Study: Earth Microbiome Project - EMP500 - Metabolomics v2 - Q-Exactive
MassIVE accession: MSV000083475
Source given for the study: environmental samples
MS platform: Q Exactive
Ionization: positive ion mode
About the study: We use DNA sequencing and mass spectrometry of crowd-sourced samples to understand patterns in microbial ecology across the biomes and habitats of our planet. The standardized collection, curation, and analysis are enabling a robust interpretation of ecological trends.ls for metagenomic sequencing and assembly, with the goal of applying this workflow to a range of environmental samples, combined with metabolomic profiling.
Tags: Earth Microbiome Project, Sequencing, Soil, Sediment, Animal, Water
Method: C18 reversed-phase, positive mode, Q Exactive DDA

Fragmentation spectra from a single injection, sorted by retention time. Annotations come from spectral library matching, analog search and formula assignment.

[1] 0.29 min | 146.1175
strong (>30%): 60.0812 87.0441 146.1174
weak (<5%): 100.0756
Composition C7H16NO2+; not identified further. (p = 1.00).
Assigned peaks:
146.1174 C7H16NO2+ precursor
87.0441 C4H7O2+ (C3H9N lost)
60.0812 C3H10N+ (C4H6O2 lost)

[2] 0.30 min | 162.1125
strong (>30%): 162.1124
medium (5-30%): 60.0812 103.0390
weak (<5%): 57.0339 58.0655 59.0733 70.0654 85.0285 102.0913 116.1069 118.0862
Composition C7H16NO3+; not identified further. Likely class: Organonitrogen compounds. (p = 1.00).
Assigned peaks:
162.1124 C7H16NO3+ precursor
118.0862 C5H12NO2+ (C2H4O lost)
116.1069 C6H14NO+ (CH2O2 lost)
103.0390 C4H7O3+ (C3H9N lost)
102.0913 C5H12NO+ (C2H4O2 lost)
85.0285 C4H5O2+ (C3H11NO lost)
70.0654 C4H8N+ (C3H8O3 lost)
60.0812 C3H10N+
58.0655 C3H8N+

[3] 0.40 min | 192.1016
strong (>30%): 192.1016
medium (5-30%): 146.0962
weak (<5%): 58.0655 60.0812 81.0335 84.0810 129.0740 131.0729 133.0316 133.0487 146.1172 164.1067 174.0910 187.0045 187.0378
Composition C11H14NO2+; not identified further. (p = 0.99).
Assigned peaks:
192.1016 C11H14NO2+ precursor
174.0910 C11H12NO+ (H2O lost)
164.1067 C10H14NO+ (CO lost)
146.0962 C10H12N+ (CH2O2 lost)
131.0729 C9H9N+•
84.0810 C5H10N+
81.0335 C5H5O+
60.0812 C3H10N+
58.0655 C3H8N+

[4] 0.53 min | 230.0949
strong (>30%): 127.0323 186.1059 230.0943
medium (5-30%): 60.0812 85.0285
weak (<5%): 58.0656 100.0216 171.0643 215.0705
Ergothioneine, C9H15N3O2S, [M+H]+, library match (level 2). SMILES C[N+](C)(C)C(Cc1c[nH]c(=S)[nH]1)C(=O)[O-]. Compound class: Organic acids and derivatives > Carboxylic acids and derivatives.
Assigned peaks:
230.0943 C9H16N3O2S+ precursor
186.1059 C8H16N3S+ (CO2 lost)
127.0323 C5H7N2S+
100.0216 C4H6NS+
60.0812 C3H10N+ protonated trimethylamine

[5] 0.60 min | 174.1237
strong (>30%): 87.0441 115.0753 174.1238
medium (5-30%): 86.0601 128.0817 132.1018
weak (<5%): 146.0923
Ion C7H16N3O2+, likely [M+H]+ of C7H15N3O2; structure open. Likely class: Carboxylic acids and derivatives. (p = 0.99).
Structure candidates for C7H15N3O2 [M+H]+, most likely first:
ethyl 4-(diaminomethylideneamino)butanoate, CCOC(=O)CCCNC(=N)N (in silico) (17%)
none of these (83%)
Assigned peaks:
174.1238 C7H16N3O2+ precursor
132.1018 C6H14NO2+ (CH2N2 lost)
128.0817 C5H10N3O+ (C2H6O lost)
115.0753 C6H11O2+ (CH5N3 lost)
87.0441 C4H7O2+ (C3H9N3 lost)
86.0601 C4H8NO+ (C3H8N2O lost)

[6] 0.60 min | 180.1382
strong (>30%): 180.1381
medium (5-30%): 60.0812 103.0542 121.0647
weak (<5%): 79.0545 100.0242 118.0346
Composition C11H18NO+; not identified further. (p = 1.00).
Assigned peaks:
180.1381 C11H18NO+ precursor
121.0647 C8H9O+ (C3H9N lost)
103.0542 C8H7+ (C3H11NO lost)
79.0545 C6H7+
60.0812 C3H10N+

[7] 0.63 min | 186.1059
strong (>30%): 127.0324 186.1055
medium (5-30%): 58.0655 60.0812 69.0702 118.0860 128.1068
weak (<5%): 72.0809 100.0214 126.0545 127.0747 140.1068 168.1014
Composition C8H16N3S+; not identified further. (p = 1.00).
Structure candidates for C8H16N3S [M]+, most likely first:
C[N+](C)(C)CCc1c[nH]c(=S)[nH]1 (26%)
none of these (74%)
Assigned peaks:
186.1055 C8H16N3S+ precursor
127.0324 C5H7N2S+ (C3H9N lost)
69.0702 C5H9+
60.0812 C3H10N+
58.0655 C3H8N+

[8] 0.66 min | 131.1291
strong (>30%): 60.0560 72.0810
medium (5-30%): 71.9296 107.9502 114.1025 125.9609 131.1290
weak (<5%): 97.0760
Agmatine, N=C(N)NCCCCN; C5H14N4, [M+H]+. No standard was run. Likely class: Organonitrogen compounds. (p = 0.94).
Structure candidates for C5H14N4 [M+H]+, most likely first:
Agmatine, N=C(N)NCCCCN (94%)
none of these (6%)
Assigned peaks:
131.1290 C5H15N4+ precursor
114.1025 C5H12N3+ (NH3 lost)
72.0810 C4H10N+ from *CCCCN

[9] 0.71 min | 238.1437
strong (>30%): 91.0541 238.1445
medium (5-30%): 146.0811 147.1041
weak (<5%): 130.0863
Ion C13H20NO3+, likely [M+H]+ of C13H19NO3; structure open. (p = 0.93).
Structure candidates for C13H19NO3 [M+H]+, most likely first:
ethyl 2-[benzyl(hydroxy)amino]-2-methylpropanoate, CCOC(=O)C(C)(C)N(O)Cc1ccccc1 (12%)
1-(2-phenylmethoxyethyl)pyrrolidine-3,4-diol, OC1CN(CCOCc2ccccc2)CC1O (5%)
none of these (83%)
Assigned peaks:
238.1445 C13H20NO3+ precursor
147.1041 C10H13N+•
146.0811 C6H12NO3+ (C7H8 lost)
130.0863 C6H12NO2+
91.0541 C7H7+

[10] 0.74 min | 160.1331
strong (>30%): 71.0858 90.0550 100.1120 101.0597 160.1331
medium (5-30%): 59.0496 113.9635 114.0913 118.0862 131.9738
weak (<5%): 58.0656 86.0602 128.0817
Composition C8H18NO2+; not identified further. (p = 1.00).
Assigned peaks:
160.1331 C8H18NO2+ precursor
118.0862 C5H12NO2+ (C3H6 lost)
114.0913 C6H12NO+ (C2H6O lost)
101.0597 C5H9O2+ (C3H9N lost)
100.1120 C6H14N+ (C2H4O2 lost)
90.0550 C3H8NO2+ (C5H10 lost)
86.0602 C4H8NO+ (C4H10O lost)
71.0858 C5H11+ (C3H7NO2 lost)
59.0496 C3H7O+

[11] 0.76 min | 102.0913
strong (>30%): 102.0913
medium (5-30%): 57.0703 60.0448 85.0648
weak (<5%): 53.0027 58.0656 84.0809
Composition C5H12NO+; not identified further. (p = 1.00).
Assigned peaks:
102.0913 C5H12NO+ precursor
85.0648 C5H9O+ (NH3 lost)
60.0448 C2H6NO+ (C3H6 lost)
57.0703 C4H9+ (CH3NO lost)

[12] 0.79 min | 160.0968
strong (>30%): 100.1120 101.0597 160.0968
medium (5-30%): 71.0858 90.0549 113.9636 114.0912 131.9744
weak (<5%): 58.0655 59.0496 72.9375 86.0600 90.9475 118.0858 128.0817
Ion C7H14NO3+, likely [M+H]+ of C7H13NO3; structure open. (p = 0.95).
Assigned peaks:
160.0968 C7H14NO3+ precursor
118.0858 C5H12NO2+ (C2H2O lost)
114.0912 C6H12NO+ (CH2O2 lost)
101.0597 C5H9O2+ (C2H5NO lost)
90.0549 C3H8NO2+ (C4H6O lost)
86.0600 C4H8NO+ (C3H6O2 lost)
71.0858 C5H11+ (C2H3NO3 lost)
59.0496 C3H7O+
58.0655 C3H8N+

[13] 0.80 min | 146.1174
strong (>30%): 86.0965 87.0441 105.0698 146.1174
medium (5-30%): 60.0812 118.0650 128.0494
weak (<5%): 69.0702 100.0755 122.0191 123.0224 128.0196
Composition C7H16NO2+; not identified further. Likely class: Carboxylic acids and derivatives. (p = 1.00).
Assigned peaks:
146.1174 C7H16NO2+ precursor
87.0441 C4H7O2+ (C3H9N lost)
86.0965 C5H12N+ (C2H4O2 lost)
69.0702 C5H9+ (C2H7NO2 lost)
60.0812 C3H10N+ (C4H6O2 lost)

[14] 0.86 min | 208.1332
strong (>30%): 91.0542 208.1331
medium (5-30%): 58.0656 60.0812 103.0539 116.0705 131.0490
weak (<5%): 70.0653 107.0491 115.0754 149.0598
Composition C12H18NO2+; not identified further. (p = 1.00).
Assigned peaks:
208.1331 C12H18NO2+ precursor
149.0598 C9H9O2+ (C3H9N lost)
131.0490 C9H7O+ (C3H11NO lost)
116.0705 C5H10NO2+ (C7H8 lost)
107.0491 C7H7O+
103.0539 C8H7+
91.0542 C7H7+
60.0812 C3H10N+
58.0656 C3H8N+

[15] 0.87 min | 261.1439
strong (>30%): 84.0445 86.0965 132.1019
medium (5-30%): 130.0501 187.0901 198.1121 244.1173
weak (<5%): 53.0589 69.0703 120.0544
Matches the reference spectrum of gamma-Glutamylleucine. Formula C11H20N2O5, ion [M+H]+, structure OC(=O)C(N)CCC(=O)NC(CC(C)C)C(=O)O. A positional isomer or stereoisomer could give the same spectrum. Belongs to Organic acids and derivatives / Carboxylic acids and derivatives.
Assigned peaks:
244.1173 C11H18NO5+ (NH3 lost)
198.1121 C10H16NO3+ (CH5NO2 lost)
132.1019 C6H14NO2+
130.0501 C5H8NO3+
86.0965 C5H12N+
84.0445 C4H6NO+

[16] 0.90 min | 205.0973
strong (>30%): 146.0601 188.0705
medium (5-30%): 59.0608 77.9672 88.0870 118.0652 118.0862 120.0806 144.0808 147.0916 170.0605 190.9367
Tentative: Tryptophan (C11H12N2O2, [M+H]+), c12ccccc1[nH]cc2CC(N)C(=O)O, or a close isomer. The spectrum does not separate it from O=C(O)CNCc1c[nH]c2ccccc12. Belongs to Organoheterocyclic compounds / Indoles and derivatives.
Assigned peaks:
188.0705 C11H10NO2+ (NH3 lost)
170.0605 C11H8NO+ (H2O + NH3 lost)
146.0601 C9H8NO+ (C2H5NO lost)
144.0808 C10H10N+ (CH3NO2 lost)
118.0652 C8H8N+ (C3H5NO2 lost)

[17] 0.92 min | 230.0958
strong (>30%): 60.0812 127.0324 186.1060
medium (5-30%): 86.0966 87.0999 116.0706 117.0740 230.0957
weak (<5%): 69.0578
[M+H]+ of Ergothioneine (C9H15N3O2S); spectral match. c1(=S)[nH]cc(CC(C(=O)[O-])[N+](C)(C)C)[nH]1. Class: Organic acids and derivatives / Carboxylic acids and derivatives.
Assigned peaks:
230.0957 C9H16N3O2S+ precursor
186.1060 C8H16N3S+ (CO2 lost)
127.0324 C5H7N2S+
60.0812 C3H10N+ protonated trimethylamine

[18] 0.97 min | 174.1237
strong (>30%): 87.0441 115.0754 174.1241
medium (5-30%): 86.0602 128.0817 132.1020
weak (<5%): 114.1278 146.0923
Ion C7H16N3O2+, likely [M+H]+ of C7H15N3O2; structure open. Likely class: Carboxylic acids and derivatives. (p = 0.99).
Structure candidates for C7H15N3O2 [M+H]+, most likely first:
ethyl 4-(diaminomethylideneamino)butanoate, CCOC(=O)CCCNC(=N)N (in silico) (17%)
none of these (83%)
Assigned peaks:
174.1241 C7H16N3O2+ precursor
132.1020 C6H14NO2+ (CH2N2 lost)
128.0817 C5H10N3O+ (C2H6O lost)
115.0754 C6H11O2+ (CH5N3 lost)
87.0441 C4H7O2+ (C3H9N3 lost)
86.0602 C4H8NO+ (C3H8N2O lost)

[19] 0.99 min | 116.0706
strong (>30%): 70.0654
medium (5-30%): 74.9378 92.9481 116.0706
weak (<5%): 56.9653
Proline, O=C(O)C1CCCN1; C5H9NO2, [M+H]+. No standard was run. Likely class: Carboxylic acids and derivatives. (p = 0.96).
Structure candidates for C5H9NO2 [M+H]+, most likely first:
Proline, O=C(O)C1CCCN1 (96%)
none of these (4%)
Assigned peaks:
116.0706 C5H10NO2+ precursor
70.0654 C4H8N+ pyrrolinium (proline/pyrrolidine immonium)

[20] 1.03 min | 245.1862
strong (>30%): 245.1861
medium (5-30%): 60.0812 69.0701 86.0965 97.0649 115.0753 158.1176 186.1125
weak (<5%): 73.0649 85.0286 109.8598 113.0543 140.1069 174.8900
Composition C12H25N2O3+; not identified further. (p = 0.99).
Assigned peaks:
245.1861 C12H25N2O3+ precursor
186.1125 C9H16NO3+ (C3H9N lost)
158.1176 C8H16NO2+ (C4H9NO lost)
140.1069 C8H14NO+
115.0753 C6H11O2+
97.0649 C6H9O+
86.0965 C5H12N+
85.0286 C4H5O2+
73.0649 C4H9O+
69.0701 C5H9+
60.0812 C3H10N+
